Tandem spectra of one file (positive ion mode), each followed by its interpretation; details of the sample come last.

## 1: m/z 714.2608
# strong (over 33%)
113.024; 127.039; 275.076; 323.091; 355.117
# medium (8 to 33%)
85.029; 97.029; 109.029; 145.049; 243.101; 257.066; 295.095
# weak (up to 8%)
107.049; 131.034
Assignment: Ion C32H44NO17+, likely [M+NH4]+ of C32H40O17; structure open. Eluted at 4.6 min.
Assigned peaks: 355.117 = C20H19O6+ | 323.091 = C19H15O5+ | 275.076 = C11H15O8+ | 257.066 = C11H13O7+ | 243.101 = C15H15O3+ | 145.049 = C6H9O4+ | 131.034 = C5H7O4+ | 127.039 = C6H7O3+ | 113.024 = C5H5O3+ | 109.029 = C6H5O2+ | 107.049 = C7H7O+ | 97.029 = C5H5O2+ | 85.029 = C4H5O2+

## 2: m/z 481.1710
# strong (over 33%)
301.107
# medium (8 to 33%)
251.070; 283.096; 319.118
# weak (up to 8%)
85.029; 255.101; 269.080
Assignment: Ion C23H29O11+, likely [M+H]+ of C23H28O11; structure open. Eluted at 4.4 min.
Assigned peaks: 319.118 = C17H19O6+ | 301.107 = C17H17O5+ | 283.096 = C17H15O4+ | 269.080 = C16H13O4+ | 255.101 = C16H15O3+ | 251.070 = C16H11O3+ | 85.029 = C4H5O2+

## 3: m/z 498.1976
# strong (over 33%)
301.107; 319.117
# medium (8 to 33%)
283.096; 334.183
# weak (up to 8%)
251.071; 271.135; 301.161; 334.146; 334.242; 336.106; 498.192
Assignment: Ion C23H32NO11+, likely [M+NH4]+ of C23H28O11; structure open. Eluted at 4.4 min.
Assigned peaks: 498.192 = precursor | 336.106 = C16H18NO7+ | 319.117 = C17H19O6+ | 301.107 = C17H17O5+ | 251.071 = C16H11O3+

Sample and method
Sample origin: Symphytum officinale
MS platform: Orbitrap Fusion
Material: flower
Setting: botanical garden, adult live plants
Data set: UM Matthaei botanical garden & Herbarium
